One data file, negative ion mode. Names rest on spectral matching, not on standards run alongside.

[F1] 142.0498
peakList = [(57.033,1,"C3H5O- (C3H3NO2 lost)"),(57.974,2),(58.028,1,"C2H4NO- (C4H4O2 lost)"),(59.012,1,"C2H3O2- (C4H5NO lost)"),(67.059,1),(69.033,2,"C4H5O- (C2H3NO2 lost)"),(71.012,11,"C3H3O2- (C3H5NO lost)"),(78.957,2),(85.028,2,"C4H5O2- (C2H3NO lost)"),(97.028,1,"C5H5O2- (CH3NO lost)"),(98.023,3,"C4H4NO2- (C2H4O lost)"),(98.059,2,"C5H8NO- (CO2 lost)"),(99.044,2,"C5H7O2- (HNCO lost)"),(100.039,6,"C4H6NO2- (C2H2O lost)"),(113.016,2),(114.055,2,"C5H8NO2- (CO lost)"),(124.009,7),(124.986,2),(125.023,2,"C6H5O3- (NH3 lost)"),(142.050,100,"C6H8NO3- (precursor)")]
Ion formula C6H8NO3-; adduct and structure open. tR 104 s. Collision energy 30.

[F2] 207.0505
peakList = [(51.061,5),(59.012,27,"C2H3O2- (C5H8O5 lost)"),(73.028,47,"C3H5O2- (C4H6O5 lost)"),(74.023,6),(76.896,6),(112.039,6),(124.009,68),(133.049,14,"C5H9O4- (C2H2O3 lost)"),(139.033,11),(161.044,100,"C6H9O5- (CH2O2 lost)"),(194.044,6),(194.964,7)]
Ion formula C7H11O7-; adduct and structure open. tR 104 s. Collision energy 30.

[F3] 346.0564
peakList = [(78.958,100,"O3P-"),(96.968,34,"H2O4P-"),(134.046,9),(150.979,5),(211.001,5),(346.056,16,"C10H13N5O7P- (precursor)")]
Level 2: adenosine 5'-monophosphate | C10H14N5O7P | [M-H]- | Nc1ncnc2c1ncn2C1OC(COP(=O)(O)O)C(O)C1O Could also be 3'-AMP (Nc1ncnc2c1ncn2C1OC(CO)C(OP(=O)(O)O)C1O). tR 105 s. Collision energy 30.

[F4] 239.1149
peakList = [(58.028,23,"C2H4NO- (C8H11N3O2 lost)"),(87.055,10,"C3H7N2O- (C7H8N2O2 lost)"),(166.098,34,"C8H12N3O- (C2H3NO2 lost)"),(168.077,100,"C7H10N3O2- (C3H5NO lost)"),(195.125,7,"C9H15N4O- (CO2 lost)"),(239.115,40,"C10H15N4O3- (precursor)")]
Level 2: Anserine | C10H16N4O3 | [M-H]- | Cn1cncc1CC(N=C(O)CCN)C(=O)O. Belongs to Organic acids and derivatives > Peptidomimetics. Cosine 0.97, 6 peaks. tR 108 s. Collision energy 30.

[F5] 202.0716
peakList = [(58.028,33,"C2H4NO- (C6H8O4 lost)"),(74.023,6,"C2H4NO2- (C6H8O3 lost)"),(83.012,8,"C4H3O2- (C4H9NO3 lost)"),(84.044,6,"C4H6NO- (C4H6O4 lost)"),(85.027,4,"C4H5O2- (C4H7NO3 lost)"),(88.039,51,"C3H6NO2- (C5H6O3 lost)"),(98.023,47,"C4H4NO2- (C4H8O3 lost)"),(100.039,22,"C4H6NO2- (C4H6O3 lost)"),(110.060,5,"C6H8NO- (C2H4O4 lost)"),(112.039,18,"C5H6NO2- (C3H6O3 lost)"),(112.075,5,"C6H10NO- (C2H2O4 lost)"),(114.054,9,"C5H8NO2- (C3H4O3 lost)"),(115.086,23),(116.070,27,"C5H10NO2- (C3H2O3 lost)"),(128.070,19,"C6H10NO2- (C2H2O3 lost)"),(129.102,8),(130.086,23,"C6H12NO2- (C2O3 lost)"),(134.007,4,"C3H4NO5- (C5H8 lost)"),(138.055,5,"C7H8NO2- (CH2O2 + H2O lost)"),(140.070,33,"C7H10NO2- (CH2O3 lost)"),(141.066,24),(156.066,74,"C7H10NO3- (CH2O2 lost)"),(157.097,18),(158.081,90,"C7H12NO3- (CO2 lost)"),(159.076,15),(171.077,4),(173.093,33),(202.072,100,"C8H12NO5- (precursor)")]
Ion formula C8H12NO5-; adduct and structure open. tR 109 s. Collision energy 30.

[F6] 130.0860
peakList = [(57.033,5,"C3H5O- (C3H7NO lost)"),(58.028,3,"C2H4NO- (C4H8O lost)"),(59.012,5,"C2H3O2- (C4H9N lost)"),(70.028,3,"C3H4NO- (C3H8O lost)"),(71.012,5,"C3H3O2- (C3H9N lost)"),(73.028,11,"C3H5O2- (C3H7N lost)"),(74.023,4,"C2H4NO2- (C4H8 lost)"),(75.007,4),(85.028,10,"C4H5O2- (C2H7N lost)"),(86.060,9,"C4H8NO- (C2H4O lost)"),(87.044,12,"C4H7O2- (C2H5N lost)"),(88.039,57,"C3H6NO2- (C3H6 lost)"),(101.023,5),(102.987,6),(112.039,6),(113.023,4),(113.034,3),(114.018,4),(128.034,3),(130.086,100,"C6H12NO2- (precursor)")]
C6H12NO2-; most likely C6H13NO2 as [M-H]-. No structure assigned. Class: Carboxylic acids and derivatives. tR 111 s. Collision energy 30.
Chance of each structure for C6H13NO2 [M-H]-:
Leucine, CC(C)CC(N)C(=O)O: 0.23
2-(propan-2-ylamino)propanoic acid, CC(C)NC(C)C(=O)O: 0.06
Isoleucine, CCC(C)C(N)C(=O)O: 0.04
none of these: 0.67

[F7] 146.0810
peakList = [(55.017,5,"C3H3O- (C3H9NO2 lost)"),(57.033,46,"C3H5O- (C3H7NO2 lost)"),(58.036,2),(59.012,24,"C2H3O2- (C4H9NO lost)"),(71.012,13,"C3H3O2- (C3H9NO lost)"),(71.048,7,"C4H7O- (C2H5NO2 lost)"),(72.991,4,"C2HO3- (C4H11N lost)"),(73.028,4,"C3H5O2- (C3H7NO lost)"),(74.023,8,"C2H4NO2- (C4H8O lost)"),(75.007,4,"C2H3O3- (C4H9N lost)"),(82.028,4,"C4H4NO- (C2H8O2 lost)"),(83.049,7,"C5H7O- (CH5NO2 lost)"),(84.044,3,"C4H6NO- (C2H6O2 lost)"),(85.028,18,"C4H5O2- (C2H7NO lost)"),(87.007,7,"C3H3O3- (C3H9N lost)"),(99.043,5,"C5H7O2- (CH5NO lost)"),(101.023,5,"C4H5O3- (C2H7N lost)"),(101.060,22,"C5H9O2- (CH3NO lost)"),(102.033,6),(102.055,41,"C4H8NO2- (C2H4O lost)"),(118.029,4),(118.965,6),(126.055,38),(127.039,17),(128.034,27),(128.071,8,"C6H10NO2- (H2O lost)"),(129.018,17),(146.081,100,"C6H12NO3- (precursor)")]
Ion formula C6H12NO3-; adduct and structure open. tR 112 s. Collision energy 30.

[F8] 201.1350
peakList = [(114.055,29,"C5H8NO2- (C3H9N3 lost)"),(156.077,100,"C6H10N3O2- (C2H7N lost)"),(157.080,5),(201.136,43,"C8H17N4O2- (precursor)")]
C8H17N4O2-; most likely C8H18N4O2 as [M-H]-. No structure assigned. Class: Carboxylic acids and derivatives. tR 114 s. Collision energy 30.
Chance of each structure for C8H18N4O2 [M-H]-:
N,N-dimethylarginine, [H]N=C(NCCCC(N)C(=O)O)N(C)C: 0.14
none of these: 0.86

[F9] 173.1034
peakList = [(71.012,8,"C3H3O2- (C3H10N4 lost)"),(74.023,36,"C2H4NO2- (C4H9N3 lost)"),(100.075,4,"C5H10NO- (CH3N3O lost)"),(111.080,5),(112.987,6),(128.070,6),(130.086,4),(131.081,100,"C5H11N2O2- (CH2N2 lost)"),(132.084,4),(142.997,12),(154.946,21),(156.077,5,"C6H10N3O2- (NH3 lost)"),(173.103,12,"C6H13N4O2- (precursor)")]
C6H13N4O2-; most likely C6H14N4O2 as [M-H]-. No structure assigned. Class: Carboxylic acids and derivatives. tR 115 s. Collision energy 30.
Chance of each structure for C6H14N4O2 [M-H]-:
Arginine, NC(N)=NCCCC(N)C(=O)O: 0.38
2-[3-(diaminomethylideneamino)propylamino]acetic acid, NC(N)=NCCCNCC(=O)O: 0.18
2-amino-4-[carbamimidoyl(methyl)amino]butanoic acid, CN(CCC(N)C(=O)O)C(=N)N: 0.05
2-[1-(diaminomethylideneamino)propylamino]acetic acid, CCC(N=C(N)N)NCC(=O)O: 0.03
none of these: 0.36

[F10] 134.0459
peakList = [(71.012,11),(75.007,4),(92.024,86,"C4H2N3- (CH2N2 lost)"),(99.924,4),(107.035,6,"C4H3N4- (HCN lost)"),(115.002,23),(134.046,100,"C5H4N5- (precursor)")]
Ion formula C5H4N5-; adduct and structure open. tR 115 s. Collision energy 30.

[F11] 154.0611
peakList = [(59.902,1),(67.028,2),(69.102,1),(72.007,3,"C2H2NO2- (C4H6N2 lost)"),(74.023,1),(81.044,2,"C4H5N2- (C2H3NO2 lost)"),(82.028,1),(93.044,19,"C5H5N2- (CH3NO2 lost)"),(94.048,1),(96.007,1),(108.055,1,"C5H6N3- (CH2O2 lost)"),(109.028,4),(109.039,5,"C5H5N2O- (CH3NO lost)"),(110.071,11,"C5H8N3- (CO2 lost)"),(111.019,13),(112.038,2),(124.039,5),(136.050,3,"C6H6N3O- (H2O lost)"),(137.034,25,"C6H5N2O2- (NH3 lost)"),(154.061,100,"C6H8N3O2- (precursor)")]
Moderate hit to histidine, O=C(O)C(N)Cc1c[nH]cn1; C6H9N3O2 as [M-H]-. The formula is firmer than the structure. Belongs to Organic acids and derivatives > Carboxylic acids and derivatives. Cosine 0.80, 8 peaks. tR 118 s. Collision energy 30.

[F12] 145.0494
peakList = [(57.033,45,"C3H5O- (C3H4O3 lost)"),(58.028,2),(59.012,12,"C2H3O2- (C4H6O2 lost)"),(71.012,16,"C3H3O2- (C3H6O2 lost)"),(71.049,13,"C4H7O- (C2H2O3 lost)"),(73.028,6,"C3H5O2- (C3H4O2 lost)"),(74.023,6),(83.049,23,"C5H7O- (CH2O3 lost)"),(84.044,2),(85.028,6,"C4H5O2- (C2H4O2 lost)"),(99.044,13,"C5H7O2- (CH2O2 lost)"),(99.924,5),(100.039,6),(100.075,5),(100.924,7),(101.023,2,"C4H5O3- (C2H4O lost)"),(101.059,38,"C5H9O2- (CO2 lost)"),(102.055,20),(115.919,9),(127.039,44,"C6H7O3- (H2O lost)"),(127.050,6),(128.034,14),(128.042,2),(145.050,100,"C6H9O4- (precursor)")]
Ion formula C6H9O4-; adduct and structure open. tR 121 s. Collision energy 30.

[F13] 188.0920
peakList = [(59.012,8,"C2H3O2- (C6H11NO2 lost)"),(74.989,3),(92.936,2),(100.039,4,"C4H6NO2- (C4H8O2 lost)"),(101.004,2),(102.054,2,"C4H8NO2- (C4H6O2 lost)"),(103.039,3,"C4H7O3- (C4H7NO lost)"),(114.091,12,"C6H12NO- (C2H2O3 lost)"),(116.070,4,"C5H10NO2- (C3H4O2 lost)"),(125.096,19),(126.054,3,"C6H8NO2- (C2H6O2 lost)"),(126.063,2),(126.099,2),(129.054,4,"C6H9O3- (C2H5NO lost)"),(139.964,2),(142.086,38,"C7H12NO2- (CH2O2 lost)"),(143.081,4),(144.011,9),(144.065,2,"C6H10NO3- (C2H4O lost)"),(145.097,2),(188.092,100,"C8H14NO4- (precursor)")]
Ion formula C8H14NO4-; adduct and structure open. tR 122 s. Collision energy 30.

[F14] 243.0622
peakList = [(110.023,5,"C5H4NO2- (C4H7NO4 lost)"),(140.034,9,"C6H6NO3- (C3H5NO3 lost)"),(153.029,100,"C6H5N2O3- (C3H6O3 lost)"),(183.040,13,"C7H7N2O4- (C2H4O2 lost)"),(243.062,7,"C9H11N2O6- (precursor)")]
Putatively Pseudouridine (C9H12N2O6, [M-H]-): O=c1[nH]cc(C2OC(CO)C(O)C2O)c(=O)[nH]1. Compound class: Nucleoside and nucleotide analogues. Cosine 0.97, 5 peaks. tR 123 s. Collision energy 30.

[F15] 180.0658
peakList = [(72.008,17,"C2H2NO2- (C7H8O lost)"),(93.033,13,"C6H5O- (C3H5NO2 lost)"),(119.049,23,"C8H7O- (CH3NO2 lost)"),(163.039,57,"C9H7O3- (NH3 lost)"),(164.042,5),(180.066,100,"C9H10NO3- (precursor)")]
[M-H]- of Tyrosine (C9H11NO3); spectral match. NC(Cc1ccc(O)cc1)C(=O)O A positional isomer or stereoisomer could give the same spectrum. tR 124 s. Collision energy 30.

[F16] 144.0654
peakList = [(57.033,63,"C3H5O- (C3H5NO2 lost)"),(59.012,18,"C2H3O2- (C4H7NO lost)"),(71.012,23,"C3H3O2- (C3H7NO lost)"),(71.049,16,"C4H7O- (C2H3NO2 lost)"),(73.028,11,"C3H5O2- (C3H5NO lost)"),(74.023,100,"C2H4NO2- (C4H6O lost)"),(83.049,41,"C5H7O- (CH3NO2 lost)"),(85.028,16,"C4H5O2- (C2H5NO lost)"),(88.039,5,"C3H6NO2- (C3H4O lost)"),(99.044,23,"C5H7O2- (CH3NO lost)"),(99.924,46),(100.039,10,"C4H6NO2- (C2H4O lost)"),(100.076,27,"C5H10NO- (CO2 lost)"),(100.924,4),(101.023,5,"C4H5O3- (C2H5N lost)"),(101.059,73,"C5H9O2- (HNCO lost)"),(102.055,10,"C4H8NO2- (C2H2O lost)"),(115.919,13),(127.039,62,"C6H7O3- (NH3 lost)"),(144.065,85,"C6H10NO3- (precursor)")]
Best ion formula, uncertain: C6H10NO3-. tR 128 s. Collision energy 30.

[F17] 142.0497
peakList = [(58.028,3,"C2H4NO- (C4H4O2 lost)"),(59.012,3,"C2H3O2- (C4H5NO lost)"),(69.033,3,"C4H5O- (C2H3NO2 lost)"),(71.012,5,"C3H3O2- (C3H5NO lost)"),(71.049,2,"C4H7O- (C2HNO2 lost)"),(85.028,5,"C4H5O2- (C2H3NO lost)"),(96.044,3,"C5H6NO- (CH2O2 lost)"),(97.930,3),(98.023,8,"C4H4NO2- (C2H4O lost)"),(98.060,4,"C5H8NO- (CO2 lost)"),(100.039,12,"C4H6NO2- (C2H2O lost)"),(116.919,2),(125.059,3),(142.050,100,"C6H8NO3- (precursor)")]
Best ion formula, uncertain: C6H8NO3-. tR 129 s. Collision energy 30.

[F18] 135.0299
peakList = [(92.024,36,"C4H2N3- (HNCO lost)"),(135.030,100,"C5H3N4O- (precursor)")]
Ion formula C5H3N4O-; adduct and structure open. Class: Imidazopyrimidines. tR 131 s. Collision energy 30.

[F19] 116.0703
peakList = [(59.012,4,"C2H3O2- (C3H7N lost)"),(71.049,3,"C4H7O- (CH3NO lost)"),(72.044,7,"C3H6NO- (C2H4O lost)"),(73.028,35,"C3H5O2- (C2H5N lost)"),(74.023,4,"C2H4NO2- (C3H6 lost)"),(88.039,2,"C3H6NO2- (C2H4 lost)"),(98.023,10),(99.007,4),(99.924,35),(102.987,3),(116.070,100,"C5H10NO2- (precursor)")]
C5H10NO2-; most likely C5H11NO2 as [M-H]-. No structure assigned. tR 152 s. Collision energy 30.
Chance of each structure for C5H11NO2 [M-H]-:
VALINE, CC(C)C(N)C(=O)O: 0.10
none of these: 0.90

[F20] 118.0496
peakList = [(59.012,28,"C2H3O2- (C2H5NO lost)"),(72.008,75,"C2H2NO2- (C2H6O lost)"),(73.028,64,"C3H5O2- (CH3NO lost)"),(74.023,100,"C2H4NO2- (C2H4O lost)"),(99.924,22),(100.925,11),(118.049,39,"C4H8NO3- (precursor)")]
C4H8NO3-; most likely C4H9NO3 as [M-H]-. No structure assigned. tR 153 s. Collision energy 30.
Chance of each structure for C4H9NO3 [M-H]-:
threonine, CC(O)C(N)C(=O)O: 0.45
O-methylserine, COCC(N)C(=O)O: 0.15
1-nitrosobutane-2,3-diol, CC(O)C(O)CN=O: 0.03
none of these: 0.37

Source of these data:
Organism: Mus musculus
Instrument: Thermo Q Exactive Orbitrap
Study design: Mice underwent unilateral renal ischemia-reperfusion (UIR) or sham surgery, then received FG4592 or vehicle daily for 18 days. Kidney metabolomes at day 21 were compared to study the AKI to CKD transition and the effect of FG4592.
Time: day 21 after surgery
Material: kidney
Treatment: unilateral ischemia-reperfusion (UIR)
Method: negative mode
Strain: C57BL/6
Study: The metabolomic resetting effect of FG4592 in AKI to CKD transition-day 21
